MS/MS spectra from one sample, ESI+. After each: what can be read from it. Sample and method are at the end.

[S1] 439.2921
strong (>30%): 326.208 [C16H28N3O4+] 229.155 [C11H21N2O3+] 211.144 [C11H19N2O2+] 183.149 [C10H19N2O+]
medium (5-30%): 439.292 [precursor] 393.286 [C21H37N4O3+ (loss of CH2O2)] 327.211 308.197 [C16H26N3O3+] 230.158 195.113 [C10H15N2O2+] 126.055 [C6H8NO2+]
weak (<5%): 421.281 398.169 394.290 213.124 212.148 184.153 132.102 120.081 116.071
Call: C22H39N4O5+; most likely C22H38N4O5 as [M+H]+. No structure assigned. Likely class: Polypeptides. Confidence 0.99. It comes off at 3.7 min.
Structure candidates for C22H38N4O5 [M+H]+, most likely first: 0.09 CC(C)CC(N)C(=O)N1CCCC1C(=O)N1CCCC1C(=O)NC(CC(C)C)C(=O)O; 0.07 CCC(C)C(N)C(=O)N1CCCC1C(=O)N1CCCC1C(=O)NC(CC(C)C)C(=O)O (in silico); 0.04 CCC(C)C(NC(=O)C1CCCN1C(=O)C1CCCN1C(=O)C(N)CC(C)C)C(=O)O (in silico); 0.04 CCC(C)C(N)C(=O)N1CCCC1C(=O)N1CCCC1C(=O)NC(C(=O)O)C(C)CC (in silico); 0.76 other

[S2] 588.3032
strong (>30%): 344.182 [C15H26N3O6+] 326.171 [C15H24N3O5+] 263.139 [C14H19N2O3+] 227.103 [C10H15N2O4+] 197.129 [C10H17N2O2+] 169.134 [C9H17N2O+] 166.087 [C9H12NO2+]
medium (5-30%): 588.302 [precursor] 392.184 374.172 [C19H24N3O5+] 345.185 343.198 [C15H27N4O5+] 245.129 [C14H17N2O2+] 229.119 [C10H17N2O4+] 217.134 [C13H17N2O+] 211.144 [C11H19N2O2+] 209.092 [C10H13N2O3+] 199.108 [C9H15N2O3+] 183.149 [C10H19N2O+] 129.102 120.081 110.071 [C5H8N3+]
Call: C29H42N5O8+; most likely C29H41N5O8 as [M+H]+. No structure assigned. Likely class: Polypeptides. Confidence 1.00. It comes off at 3.1 min.

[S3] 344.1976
strong (>30%): 158.097 [C11H12N+]
medium (5-30%): 327.171 [C19H23N2O3+ (loss of NH3)] 196.076 [C13H10NO+] 187.123 [C12H15N2+] 185.107 [C12H13N2+] 184.076 [C12H10NO+] 170.097 [C12H12N+] 168.081 [C12H10N+] 159.100 141.102 [C7H13N2O+]
weak (<5%): 344.197 [precursor] 301.155 [C17H21N2O3+ (loss of C2H5N)] 251.150 187.108 [C8H15N2O3+] 170.060 159.092 156.081 144.081 132.102 [C6H14NO2+]
Call: C19H26N3O3+; most likely C19H25N3O3 as [M+H]+. No structure assigned. Likely class: Carboxylic acids and derivatives. Confidence 1.00. It comes off at 3.5 min.
Structure candidates for C19H25N3O3 [M+H]+, most likely first: 0.11 CCC(C)C(NC(=O)C1Cc2c([nH]c3ccccc23)C(C)N1)C(=O)O (in silico); 0.03 CC(C)CC(NC(=O)C1Cc2c([nH]c3ccccc23)C(C)N1)C(=O)O (in silico); 0.86 other

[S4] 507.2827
strong (>30%): 348.192 [C18H26N3O4+] 263.103 [C13H15N2O4+] 235.108 [C12H15N2O3+] 229.119 [C10H17N2O4+] 120.081
medium (5-30%): 394.198 [C19H28N3O6+] 394.174 376.187 [C19H26N3O5+] 349.196 330.182 [C18H24N3O3+] 313.155 [C18H21N2O3+] 282.124 279.171 [C15H23N2O3+] 201.124 [C9H17N2O3+] 166.086 [C9H12NO2+] 132.102 [C6H14NO2+] 131.118 [C6H15N2O+] 121.084
weak (<5%): 424.185 359.160 [C19H23N2O5+] 331.166 [C18H23N2O4+] 183.113 [C9H15N2O2+]
Call: C25H39N4O7+; most likely C25H38N4O7 as [M+H]+. No structure assigned. Likely class: Polypeptides. Confidence 1.00. It comes off at 3.7 min.

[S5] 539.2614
strong (>30%): 495.272 [C26H35N6O4+ (loss of CO2)]
medium (5-30%): 539.262 [precursor] 496.275 478.245 [C26H32N5O4+ (loss of CH3NO2)] 436.223 [C25H30N3O4+] 348.203 [C17H26N5O3+] 346.188 [C17H24N5O3+] 339.171 [C20H23N2O3+] 330.193 [C17H24N5O2+] 313.167 [C17H21N4O2+] 285.171 [C16H21N4O+] 270.124 [C15H16N3O2+] 243.149 [C15H19N2O+] 243.113 [C14H15N2O2+] 215.118 [C13H15N2O+] 183.124 [C8H15N4O+] 141.102 [C7H13N2O+]
weak (<5%): 302.198 [C16H24N5O+] 242.129 [C14H16N3O+] 166.098 140.082 112.087
Call: C27H35N6O6+; most likely C27H34N6O6 as [M+H]+. No structure assigned. Likely class: Carboxylic acids and derivatives. Confidence 0.95. It comes off at 3.5 min.

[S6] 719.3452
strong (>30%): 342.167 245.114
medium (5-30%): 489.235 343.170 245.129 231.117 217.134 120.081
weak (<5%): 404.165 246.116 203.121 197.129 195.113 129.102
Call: Not annotated. It comes off at 3.3 min.

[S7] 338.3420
strong (>30%): 338.342 [precursor] 321.316 [C22H41O+ (loss of NH3)] 303.305 [C22H39+ (loss of H2O + NH3)] 111.117 [C8H15+] 109.101 [C8H13+]
medium (5-30%): 297.132 209.079 163.148 [C12H19+] 153.128 [C10H17O+] 149.133 [C11H17+] 139.112 [C9H15O+] 135.117 [C10H15+] 128.107 [C7H14NO+] 125.133 [C9H17+] 125.096 123.117 [C9H15+] 123.042 121.101 [C9H13+] 114.092 [C6H12NO+] 111.081 107.086 100.076
Call: Tentative: FA 22:1 amide (C22H43NO, [M+H]+). (fatty acid amide). It comes off at 8.4 min.

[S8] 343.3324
strong (>30%): 325.322 [C20H41N2O+ (loss of H2O)] 296.295 [C19H38NO+ (loss of CH5NO)]
medium (5-30%): 326.325 326.306 [C20H40NO2+ (loss of NH3)] 297.299
weak (<5%): 343.332 [precursor]
Call: C20H43N2O2+; most likely C20H42N2O2 as [M+H]+. No structure assigned. Confidence 0.98. It comes off at 6.8 min.

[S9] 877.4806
strong (>30%): 877.480 [precursor] 833.454
medium (5-30%): 834.456 730.412 686.386
weak (<5%): 859.471 [C43H64N8NaO9+ (loss of H2O)] 731.415 490.300 446.275 120.081
Call: C43H66N8NaO10+; most likely C43H66N8O10 as [M+Na]+. No structure assigned. Confidence 0.97. It comes off at 3.8 min.

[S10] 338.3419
strong (>30%): 338.342 [precursor] 321.316 [C22H41O+ (loss of NH3)] 303.305 [C22H39+ (loss of H2O + NH3)] 209.079 135.117 [C10H15+] 111.117 [C8H15+] 109.101 [C8H13+]
medium (5-30%): 205.195 177.164 [C13H21+] 163.148 [C12H19+] 149.133 [C11H17+] 139.112 [C9H15O+] 137.133 [C10H17+] 128.107 [C7H14NO+] 125.096 123.117 [C9H15+] 123.042 121.101 [C9H13+] 114.091 [C6H12NO+] 111.080 107.086 100.076
Call: Tentative: FA 22:1 amide (C22H43NO, [M+H]+). (fatty acid amide). It comes off at 8.3 min.

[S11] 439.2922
strong (>30%): 326.208 [C16H28N3O4+] 229.155 [C11H21N2O3+] 211.144 [C11H19N2O2+] 183.149 [C10H19N2O+] 182.081 [C9H12NO3+] 165.055 [C9H9O3+] 136.076 [C8H10NO+]
medium (5-30%): 439.292 [precursor] 327.211 231.113 [C13H15N2O2+] 126.055 [C6H8NO2+] 120.081
weak (<5%): 259.108 230.159 212.148 195.113 184.153 147.044
Call: C22H39N4O5+; most likely C22H38N4O5 as [M+H]+. No structure assigned. Confidence 1.00. It comes off at 3.1 min.

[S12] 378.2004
strong (>30%): 378.201 [precursor] 265.116 [C11H18N2NaO4+]
medium (5-30%): 247.106 [C11H16N2NaO3+] 154.084 [C6H13NNaO2+]
weak (<5%): 266.120 264.132 261.160 248.109 243.088 219.149 219.111 [C10H16N2NaO2+] 162.091 155.087 152.032 133.086 130.065 120.081
Call: C17H29N3NaO5+; most likely C17H29N3O5 as [M+Na]+. No structure assigned. Confidence 0.98. It comes off at 3.4 min.
Structure candidates for C17H29N3O5 [M+Na]+, most likely first: 0.05 CC(C)CC(NC(=O)C(CC(C)C)NC(=O)C1CCC(=O)N1)C(=O)O (in silico); 0.04 CCC(C)C(NC(=O)C1CCC(=O)N1)C(=O)NC(CC(C)C)C(=O)O (in silico); 0.03 CCC(C)C(NC(=O)C(NC(=O)C1CCC(=O)N1)C(C)CC)C(=O)O (in silico); 0.03 CCC(C)C(NC(=O)C(CC(C)C)NC(=O)C1CCC(=O)N1)C(=O)O (in silico); 0.85 other

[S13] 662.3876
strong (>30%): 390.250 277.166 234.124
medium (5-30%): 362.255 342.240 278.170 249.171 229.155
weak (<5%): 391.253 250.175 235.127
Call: Not annotated. It comes off at 3.9 min.

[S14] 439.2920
strong (>30%): 326.208 [C16H28N3O4+] 229.155 [C11H21N2O3+] 211.144 [C11H19N2O2+] 183.149 [C10H19N2O+]
medium (5-30%): 439.292 [precursor] 327.211 126.055 [C6H8NO2+]
weak (<5%): 230.158 212.148 195.113 184.153
Call: C22H39N4O5+; most likely C22H38N4O5 as [M+H]+. No structure assigned. Likely class: Polypeptides. Confidence 1.00. It comes off at 3.2 min.
Structure candidates for C22H38N4O5 [M+H]+, most likely first: 0.09 CC(C)CC(N)C(=O)N1CCCC1C(=O)N1CCCC1C(=O)NC(CC(C)C)C(=O)O; 0.07 CCC(C)C(N)C(=O)N1CCCC1C(=O)N1CCCC1C(=O)NC(CC(C)C)C(=O)O (in silico); 0.04 CCC(C)C(NC(=O)C1CCCN1C(=O)C1CCCN1C(=O)C(N)CC(C)C)C(=O)O (in silico); 0.04 CCC(C)C(N)C(=O)N1CCCC1C(=O)N1CCCC1C(=O)NC(C(=O)O)C(C)CC (in silico); 0.76 other

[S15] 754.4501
strong (>30%): 360.192 296.197 [C15H26N3O3+]
medium (5-30%): 395.266 367.271 [C19H35N4O3+] 361.196 263.139 [C14H19N2O3+] 197.129 [C10H17N2O2+] 169.134 [C9H17N2O+]
weak (<5%): 393.250 297.201 195.113 120.081
Call: The ion is C39H60N7O8+. Likely class: Polypeptides. Confidence 0.92. It comes off at 3.9 min.

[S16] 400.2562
strong (>30%): 400.256 [precursor] 287.172 [C12H23N4O4+]
medium (5-30%): 341.208 [C17H29N2O5+ (loss of CH5N3)] 288.176 269.161 [C12H21N4O3+]
weak (<5%): 340.225 255.171 241.192 241.166 [C11H21N4O2+] 230.158 227.176 [C12H23N2O2+] 132.102 112.087 [C5H10N3+]
Call: C18H34N5O5+; most likely C18H33N5O5 as [M+H]+. No structure assigned. Likely class: Carboxylic acids and derivatives. Confidence 0.97. It comes off at 4.0 min.

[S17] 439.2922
strong (>30%): 326.208 [C16H28N3O4+] 229.155 [C11H21N2O3+] 211.144 [C11H19N2O2+] 183.149 [C10H19N2O+]
medium (5-30%): 439.293 [precursor] 327.211 126.055 [C6H8NO2+]
weak (<5%): 230.159 212.148 195.113 184.153 166.087 [C9H12NO2+] 120.081
Call: C22H39N4O5+; most likely C22H38N4O5 as [M+H]+. No structure assigned. Likely class: Polypeptides. Confidence 1.00. It comes off at 3.3 min.
Structure candidates for C22H38N4O5 [M+H]+, most likely first: 0.09 CC(C)CC(N)C(=O)N1CCCC1C(=O)N1CCCC1C(=O)NC(CC(C)C)C(=O)O; 0.07 CCC(C)C(N)C(=O)N1CCCC1C(=O)N1CCCC1C(=O)NC(CC(C)C)C(=O)O (in silico); 0.04 CCC(C)C(NC(=O)C1CCCN1C(=O)C1CCCN1C(=O)C(N)CC(C)C)C(=O)O (in silico); 0.04 CCC(C)C(N)C(=O)N1CCCC1C(=O)N1CCCC1C(=O)NC(C(=O)O)C(C)CC (in silico); 0.76 other

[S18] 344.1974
strong (>30%): 158.097 [C11H12N+]
medium (5-30%): 344.197 [precursor] 327.171 [C19H23N2O3+ (loss of NH3)] 196.076 [C13H10NO+] 187.123 [C12H15N2+] 185.108 [C12H13N2+] 184.076 [C12H10NO+] 170.097 [C12H12N+] 168.081 [C12H10N+] 141.102 [C7H13N2O+]
weak (<5%): 301.155 [C17H21N2O3+ (loss of C2H5N)] 187.108 [C8H15N2O3+] 170.060 159.100 159.092 144.081 132.102 [C6H14NO2+]
Call: C19H26N3O3+; most likely C19H25N3O3 as [M+H]+. No structure assigned. Likely class: Carboxylic acids and derivatives. Confidence 1.00. It comes off at 3.3 min.
Structure candidates for C19H25N3O3 [M+H]+, most likely first: 0.11 CCC(C)C(NC(=O)C1Cc2c([nH]c3ccccc23)C(C)N1)C(=O)O (in silico); 0.03 CC(C)CC(NC(=O)C1Cc2c([nH]c3ccccc23)C(C)N1)C(=O)O (in silico); 0.86 other

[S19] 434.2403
strong (>30%): 434.241 [precursor] 287.172 [C12H23N4O4+]
medium (5-30%): 399.204 [C21H27N4O4+ (loss of H2O + NH3)] 375.192 [C20H27N2O5+ (loss of CH5N3)] 288.176 269.161 [C12H21N4O3+] 241.166 [C11H21N4O2+] 166.086 [C9H12NO2+] 120.081 112.087 [C5H10N3+]
weak (<5%): 374.208 305.161 227.139 158.092 123.081
Call: C21H32N5O5+; most likely C21H31N5O5 as [M+H]+. No structure assigned. Likely class: Carboxylic acids and derivatives. Confidence 0.99. It comes off at 4.1 min.

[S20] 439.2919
strong (>30%): 326.208 [C16H28N3O4+] 229.155 [C11H21N2O3+] 211.144 [C11H19N2O2+] 183.149 [C10H19N2O+]
medium (5-30%): 439.293 [precursor] 393.287 [C21H37N4O3+ (loss of CH2O2)] 327.211 308.198 [C16H26N3O3+] 230.158 195.113 [C10H15N2O2+] 103.039 [C4H7O3+]
weak (<5%): 421.282 280.203 279.206 212.148 184.153 136.076 132.102 129.102 126.055 120.081 116.071
Call: C22H39N4O5+; most likely C22H38N4O5 as [M+H]+. No structure assigned. Likely class: Polypeptides. Confidence 0.99. It comes off at 3.6 min.
Structure candidates for C22H38N4O5 [M+H]+, most likely first: 0.09 CC(C)CC(N)C(=O)N1CCCC1C(=O)N1CCCC1C(=O)NC(CC(C)C)C(=O)O; 0.07 CCC(C)C(N)C(=O)N1CCCC1C(=O)N1CCCC1C(=O)NC(CC(C)C)C(=O)O (in silico); 0.04 CCC(C)C(NC(=O)C1CCCN1C(=O)C1CCCN1C(=O)C(N)CC(C)C)C(=O)O (in silico); 0.04 CCC(C)C(N)C(=O)N1CCCC1C(=O)N1CCCC1C(=O)NC(C(=O)O)C(C)CC (in silico); 0.76 other

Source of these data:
Sample origin: Herbaspirillum sp. CF444
Mass spectrometer: Q Exactive
Strain: Herbaspirillum sp. CF444
Medium: R2A
Method: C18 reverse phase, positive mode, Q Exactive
Extract: methanol-water (1:1)
Material: culture supernatant
Dataset: Populus trees 153 microbial isolates
Repository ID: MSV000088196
